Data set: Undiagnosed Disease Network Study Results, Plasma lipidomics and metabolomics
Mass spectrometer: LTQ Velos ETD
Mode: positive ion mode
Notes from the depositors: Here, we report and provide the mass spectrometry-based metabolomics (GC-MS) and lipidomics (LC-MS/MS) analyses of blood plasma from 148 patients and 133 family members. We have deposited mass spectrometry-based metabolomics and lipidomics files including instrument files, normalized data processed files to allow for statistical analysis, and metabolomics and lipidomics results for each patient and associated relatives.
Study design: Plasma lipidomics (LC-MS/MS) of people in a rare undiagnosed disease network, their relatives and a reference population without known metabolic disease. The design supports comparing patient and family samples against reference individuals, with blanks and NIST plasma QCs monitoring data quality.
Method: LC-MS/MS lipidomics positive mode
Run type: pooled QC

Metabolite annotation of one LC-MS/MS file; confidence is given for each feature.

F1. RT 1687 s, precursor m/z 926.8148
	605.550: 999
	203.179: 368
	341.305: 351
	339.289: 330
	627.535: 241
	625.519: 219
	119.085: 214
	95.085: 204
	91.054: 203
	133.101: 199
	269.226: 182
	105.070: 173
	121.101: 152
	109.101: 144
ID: [M+NH4]+ of TG 56:5, C59H104O6 (rule-based lipid annotation).
Annotated peaks: m/z 627.535 C41H71O4+; m/z 625.519 C41H69O4+; m/z 605.550 C39H73O4+; m/z 341.305 C21H41O3+; m/z 339.289 C21H39O3+; m/z 269.226 C20H29+; m/z 203.179 C15H23+; m/z 133.101 C10H13+; m/z 121.101 C9H13+; m/z 119.085 C9H11+; m/z 109.101 C8H13+; m/z 105.070 C8H9+; m/z 95.085 C7H11+; m/z 91.054 C7H7+

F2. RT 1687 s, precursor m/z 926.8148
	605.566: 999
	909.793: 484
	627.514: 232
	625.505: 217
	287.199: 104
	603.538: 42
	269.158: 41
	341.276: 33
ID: The ion is C59H108NO6+. Class: Glycerolipids. Estimated probability 0.92.
Annotated peaks: m/z 909.793 C59H105O6+ (loss of NH3); m/z 625.505 C40H67NO4+•; m/z 605.566 C43H73O+

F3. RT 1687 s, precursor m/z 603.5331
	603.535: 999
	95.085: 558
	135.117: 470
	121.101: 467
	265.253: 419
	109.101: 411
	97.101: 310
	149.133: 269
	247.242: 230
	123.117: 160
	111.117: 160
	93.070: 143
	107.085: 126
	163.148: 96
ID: The ion is C39H71O4+. Estimated probability 1.00.
Annotated peaks: m/z 603.535 precursor; m/z 265.253 C18H33O+; m/z 247.242 C18H31+; m/z 163.148 C12H19+; m/z 149.133 C11H17+; m/z 135.117 C10H15+; m/z 123.117 C9H15+; m/z 121.101 C9H13+; m/z 111.117 C8H15+; m/z 109.101 C8H13+; m/z 107.085 C8H11+; m/z 97.101 C7H13+; m/z 95.085 C7H11+; m/z 93.070 C7H9+

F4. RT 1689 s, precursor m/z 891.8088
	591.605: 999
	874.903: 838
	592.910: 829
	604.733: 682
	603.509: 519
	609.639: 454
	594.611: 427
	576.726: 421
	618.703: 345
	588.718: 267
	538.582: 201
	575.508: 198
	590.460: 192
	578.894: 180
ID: Not annotated.

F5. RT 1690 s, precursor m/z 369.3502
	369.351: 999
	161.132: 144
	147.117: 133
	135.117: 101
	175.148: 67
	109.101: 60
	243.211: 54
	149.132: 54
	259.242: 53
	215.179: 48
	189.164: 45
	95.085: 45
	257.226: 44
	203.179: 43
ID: The ion is C27H45+. Estimated probability 1.00.
Annotated peaks: m/z 369.351 precursor; m/z 259.242 C19H31+ (loss of C8H14); m/z 257.226 C19H29+ (loss of C8H16); m/z 243.211 C18H27+ (loss of C9H18); m/z 215.179 C16H23+ (loss of C11H22); m/z 203.179 C15H23+ (loss of C12H22); m/z 189.164 C14H21+ (loss of C13H24); m/z 175.148 C13H19+ (loss of C14H26); m/z 161.132 C12H17+; m/z 149.132 C11H17+; m/z 147.117 C11H15+; m/z 135.117 C10H15+; m/z 109.101 C8H13+; m/z 95.085 C7H11+
